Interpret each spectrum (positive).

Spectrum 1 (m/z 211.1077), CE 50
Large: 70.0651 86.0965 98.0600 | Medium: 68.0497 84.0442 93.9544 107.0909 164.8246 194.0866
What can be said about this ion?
Ion formula C10H15N2O3+; adduct and structure open. RT = 17.1 min.
Peak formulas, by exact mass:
- 68.0497 C4H6N+
- 70.0651 C4H8N+
- 84.0442 C4H6NO+
- 86.0965 C5H12N+
- 98.0600 C5H8NO+

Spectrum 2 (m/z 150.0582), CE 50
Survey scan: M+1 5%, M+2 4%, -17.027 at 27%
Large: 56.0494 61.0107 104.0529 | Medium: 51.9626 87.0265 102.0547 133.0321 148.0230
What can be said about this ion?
Neutral formula C5H11NO2S ([M+H]+); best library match Methionine, SMILES CSCCC(N)C(=O)O. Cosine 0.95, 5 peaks. RT = 17.1 min.
Peak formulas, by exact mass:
- 56.0494 C3H6N+ (loss of C2H6O2S)
- 61.0107 C2H5S+ (loss of C3H7NO2)
- 102.0547 C4H8NO2+ (loss of CH4S)
- 104.0529 C4H10NS+ (loss of CH2O2)
- 133.0321 C5H9O2S+ (loss of NH3)

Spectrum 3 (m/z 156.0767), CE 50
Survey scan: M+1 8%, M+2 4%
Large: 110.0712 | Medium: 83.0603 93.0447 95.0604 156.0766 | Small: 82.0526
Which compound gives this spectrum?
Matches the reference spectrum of histidine. Formula C6H9N3O2, ion [M+H]+, structure [nH]1cncc1CC(N)C(=O)O. (Organic acids and derivatives > Carboxylic acids and derivatives). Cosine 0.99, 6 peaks. RT = 17.1 min.
Peak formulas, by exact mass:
- 83.0603 C4H7N2+ (piece *Cc1cnc[nH]1)
- 93.0447 C5H5N2+ (loss of CH5NO2)
- 95.0604 C5H7N2+ (loss of CH3NO2)
- 110.0712 C5H8N3+ histidine immonium
- 156.0766 C6H10N3O2+ precursor

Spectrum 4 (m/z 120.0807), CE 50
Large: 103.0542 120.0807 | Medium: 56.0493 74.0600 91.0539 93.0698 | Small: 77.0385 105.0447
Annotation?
Ion formula C8H10N+; adduct and structure open. May be an in-source fragment. RT = 17.1 min.
Peak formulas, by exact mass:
- 56.0493 C3H6N+ (loss of C5H4)
- 77.0385 C6H5+ (loss of C2H5N)
- 91.0539 C7H7+ (loss of CH3N)
- 93.0698 C7H9+ (loss of HCN)
- 103.0542 C8H7+ (loss of NH3)
- 120.0807 C8H10N+ precursor

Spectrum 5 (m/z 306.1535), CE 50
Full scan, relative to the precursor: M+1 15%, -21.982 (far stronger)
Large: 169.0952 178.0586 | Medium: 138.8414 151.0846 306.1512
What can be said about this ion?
Ion C12H21N5NaO3+, likely [M+Na]+ of C12H21N5O3; structure open. Likely class: Carboxylic acids and derivatives. Another ion of the same compound would help confirm this. RT = 17.1 min.
Peak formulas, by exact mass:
- 151.0846 C6H12N2NaO+
- 169.0952 C6H14N2NaO2+
- 178.0586 C6H9N3NaO2+
- 306.1512 C12H21N5NaO3+ precursor

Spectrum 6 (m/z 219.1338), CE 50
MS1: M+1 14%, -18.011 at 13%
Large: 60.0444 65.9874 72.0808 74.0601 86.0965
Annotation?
Ion C9H19N2O4+, likely [M+H]+ of C9H18N2O4; structure open. Likely class: Carboxylic acids and derivatives. RT = 17.1 min.
Peak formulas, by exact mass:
- 60.0444 C2H6NO+
- 72.0808 C4H10N+
- 74.0601 C3H8NO+
- 86.0965 C5H12N+

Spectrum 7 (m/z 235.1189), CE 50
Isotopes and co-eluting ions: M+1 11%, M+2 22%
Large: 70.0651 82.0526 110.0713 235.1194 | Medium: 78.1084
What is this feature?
C11H14N4O2, seen as [M+H]+; assigned to Cyclo(his-pro), O=C1C(Cc2cnc[nH]2)N=C(O)C2CCCN12. RT = 17.1 min.
Peak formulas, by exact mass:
- 70.0651 C4H8N+ pyrrolinium (proline/pyrrolidine immonium)
- 110.0713 C5H8N3+ histidine immonium
- 235.1194 C11H15N4O2+ precursor
Structure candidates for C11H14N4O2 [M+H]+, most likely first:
- Cyclo(his-pro), O=C1C(Cc2cnc[nH]2)N=C(O)C2CCCN12: 0.96
- none of these: 0.04

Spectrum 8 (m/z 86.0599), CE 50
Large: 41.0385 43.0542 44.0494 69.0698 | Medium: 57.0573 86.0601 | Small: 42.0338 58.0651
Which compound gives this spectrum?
Ion C4H8NO+, likely [M+H]+ of C4H7NO; structure open. RT = 17.1 min.
Peak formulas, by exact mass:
- 41.0385 C3H5+ (loss of CH3NO)
- 43.0542 C3H7+ (loss of HNCO)
- 44.0494 C2H6N+ (loss of C2H2O)
- 58.0651 C3H8N+ (loss of CO)
- 86.0601 C4H8NO+ precursor
Structure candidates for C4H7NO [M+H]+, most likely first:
- pyrrolidin-3-one, O=C1CCNC1: 0.10
- 2-methylazetidin-3-one, CC1NCC1=O: 0.03
- none of these: 0.87

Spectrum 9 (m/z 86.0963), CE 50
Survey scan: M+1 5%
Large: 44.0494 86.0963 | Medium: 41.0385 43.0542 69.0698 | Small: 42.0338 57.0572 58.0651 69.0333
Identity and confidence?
Ion formula C5H12N+; adduct and structure open. RT = 17.1 min.
Peak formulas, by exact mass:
- 41.0385 C3H5+ (loss of C2H7N)
- 42.0338 C2H4N+ (loss of C3H8)
- 43.0542 C3H7+ (loss of C2H5N)
- 44.0494 C2H6N+ (loss of C3H6)
- 58.0651 C3H8N+ (loss of C2H4)
- 69.0698 C5H9+ (loss of NH3)
- 86.0963 C5H12N+ precursor

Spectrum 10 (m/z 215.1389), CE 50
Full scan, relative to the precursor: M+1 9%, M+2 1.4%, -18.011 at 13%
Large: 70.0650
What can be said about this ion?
Ion C10H19N2O3+, likely [M+H]+ of C10H18N2O3; structure open. Likely class: Carboxylic acids and derivatives. RT = 17.1 min.
Peak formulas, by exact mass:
- 70.0650 C4H8N+
Structure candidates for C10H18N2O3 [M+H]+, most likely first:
- H-Pro-Val-OH, CC(C)C(NC(=O)C1CCCN1)C(=O)O: 0.26
- none of these: 0.74

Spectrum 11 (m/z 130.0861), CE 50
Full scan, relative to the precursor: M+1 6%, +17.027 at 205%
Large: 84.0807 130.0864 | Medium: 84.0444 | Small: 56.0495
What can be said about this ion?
Ion formula C6H12NO2+; adduct and structure open. Likely class: Carboxylic acids and derivatives. RT = 17.1 min.
Peak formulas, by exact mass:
- 56.0495 C3H6N+ (loss of C3H6O2)
- 84.0444 C4H6NO+ (loss of C2H6O)
- 84.0807 C5H10N+ (loss of CH2O2)
- 130.0864 C6H12NO2+ precursor

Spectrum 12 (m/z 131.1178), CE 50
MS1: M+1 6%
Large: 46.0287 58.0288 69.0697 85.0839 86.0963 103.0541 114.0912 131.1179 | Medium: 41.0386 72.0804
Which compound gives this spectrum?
Ion C6H15N2O+, likely [M+H]+ of C6H14N2O; structure open. RT = 17.1 min.
Peak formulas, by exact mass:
- 41.0386 C3H5+ (loss of C3H10N2O)
- 46.0287 CH4NO+ (loss of C5H11N)
- 58.0288 C2H4NO+ (loss of C4H11N)
- 69.0697 C5H9+ (loss of CH6N2O)
- 72.0804 C4H10N+ (loss of C2H5NO)
- 86.0963 C5H12N+ (loss of CH3NO)
- 114.0912 C6H12NO+ (loss of NH3)
- 131.1179 C6H15N2O+ precursor
Structure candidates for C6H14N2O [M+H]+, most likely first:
- N-(5-aminopentyl)formamide, NCCCCCNC=O: 0.45
- none of these: 0.55

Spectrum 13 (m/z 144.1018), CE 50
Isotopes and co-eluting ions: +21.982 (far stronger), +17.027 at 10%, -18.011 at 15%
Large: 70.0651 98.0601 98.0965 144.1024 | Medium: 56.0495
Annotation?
Ion formula C7H14NO2+; adduct and structure open. RT = 17.1 min.
Peak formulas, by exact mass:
- 56.0495 C3H6N+ (loss of C4H8O2)
- 70.0651 C4H8N+ (loss of C3H6O2)
- 98.0601 C5H8NO+ (loss of C2H6O)
- 98.0965 C6H12N+ (loss of CH2O2)
- 144.1024 C7H14NO2+ precursor

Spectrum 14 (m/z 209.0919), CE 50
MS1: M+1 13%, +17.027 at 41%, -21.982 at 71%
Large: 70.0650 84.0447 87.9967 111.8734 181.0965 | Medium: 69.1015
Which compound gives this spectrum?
Ion formula C10H13N2O3+; adduct and structure open. Likely class: Carboxylic acids and derivatives. RT = 17.1 min.
Peak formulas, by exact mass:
- 70.0650 C4H8N+
- 84.0447 C4H6NO+
- 181.0965 C9H13N2O2+ (loss of CO)
Structure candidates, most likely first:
- 1,7-diazatricyclo[7.3.0.03,7]dodecane-2,6,8-trione, O=C1C2CCC(=O)N2C(=O)C2CCCN12 as [M+H]+: 0.21
- Cyclo(Pro-Glu), O=C(O)CCC1NC(=O)C2CCCN2C1=O as [M+H-H2O]+: 0.10
- PyroGlu-Pro, O=C1CCC(C(=O)N2CCCC2C(=O)O)N1 as [M+H-H2O]+: 0.06
- none of these: 0.63

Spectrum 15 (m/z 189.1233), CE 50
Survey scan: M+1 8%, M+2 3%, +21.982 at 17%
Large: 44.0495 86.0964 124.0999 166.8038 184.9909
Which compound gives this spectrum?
Ion formula C8H17N2O3+; adduct and structure open. Likely class: Carboxylic acids and derivatives. May be an in-source fragment. RT = 17.2 min.
Peak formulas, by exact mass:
- 44.0495 C2H6N+
- 86.0964 C5H12N+

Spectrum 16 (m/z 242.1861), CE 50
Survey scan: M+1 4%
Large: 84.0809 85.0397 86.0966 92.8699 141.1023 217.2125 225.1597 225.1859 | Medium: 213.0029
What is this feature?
Ion C12H24N3O2+, likely [M+H]+ of C12H23N3O2; structure open. RT = 17.2 min.
Peak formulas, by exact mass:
- 84.0809 C5H10N+
- 85.0397 C3H5N2O+
- 86.0966 C5H12N+
- 141.1023 C7H13N2O+
- 225.1597 C12H21N2O2+ (loss of NH3)

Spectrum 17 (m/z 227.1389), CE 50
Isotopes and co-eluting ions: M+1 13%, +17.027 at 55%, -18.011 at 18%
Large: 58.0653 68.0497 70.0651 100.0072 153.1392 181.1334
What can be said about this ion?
Ion C11H19N2O3+, likely [M+H]+ of C11H18N2O3; structure open. Likely class: Carboxylic acids and derivatives. RT = 17.2 min.
Peak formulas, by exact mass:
- 58.0653 C3H8N+
- 68.0497 C4H6N+
- 70.0651 C4H8N+
- 153.1392 C9H17N2+ (loss of C2H2O3)
- 181.1334 C10H17N2O+ (loss of CH2O2)
Structure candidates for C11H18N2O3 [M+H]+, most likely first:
- Staphyloamide A, CCC(C)C1NC(=O)C2(O)CCCN2C1=O: 0.06
- cyclo(2-Hydroxy-Pro-Leu), CC(C)CC1NC(=O)C2(O)CCCN2C1=O: 0.05
- CCC(C)C1NC(=O)C2CCC(O)N2C1=O: 0.04
- none of these: 0.85

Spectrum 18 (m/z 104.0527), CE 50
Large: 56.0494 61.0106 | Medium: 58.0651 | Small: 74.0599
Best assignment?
Ion formula C4H10NS+; adduct and structure open. May be an in-source fragment. RT = 17.2 min.
Peak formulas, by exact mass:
- 56.0494 C3H6N+ (loss of CH4S)
- 58.0651 C3H8N+ (loss of CH2S)
- 61.0106 C2H5S+ (loss of C2H5N)

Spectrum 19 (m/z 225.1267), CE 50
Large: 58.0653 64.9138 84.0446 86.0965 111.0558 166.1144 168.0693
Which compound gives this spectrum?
Ion formula C8H21N2O3S+; adduct and structure open. Likely class: Organic sulfonic acids and derivatives. RT = 17.2 min.
Peak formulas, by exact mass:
- 58.0653 C3H8N+
- 84.0446 C4H6NO+
- 86.0965 C5H12N+
- 111.0558 C5H7N2O+
- 168.0693 C5H14NO3S+ (loss of C3H7N)
Structure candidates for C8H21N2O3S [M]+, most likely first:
- 3-aminopropyl-dimethyl-(3-sulfopropyl)azanium, C[N+](C)(CCCN)CCCS(=O)(=O)O: 0.30
- none of these: 0.70

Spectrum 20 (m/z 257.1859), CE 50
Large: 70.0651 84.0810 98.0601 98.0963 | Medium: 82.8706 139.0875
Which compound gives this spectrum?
Ion formula C13H25N2O3+; adduct and structure open. RT = 17.2 min.
Peak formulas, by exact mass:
- 70.0651 C4H8N+
- 84.0810 C5H10N+
- 98.0601 C5H8NO+
- 98.0963 C6H12N+
- 139.0875 C7H11N2O+

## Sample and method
Mass spectrometer: Thermo Orbitrap Exploris 240
Run type: pooled QC
Sample: material: Bacterial cells
Study: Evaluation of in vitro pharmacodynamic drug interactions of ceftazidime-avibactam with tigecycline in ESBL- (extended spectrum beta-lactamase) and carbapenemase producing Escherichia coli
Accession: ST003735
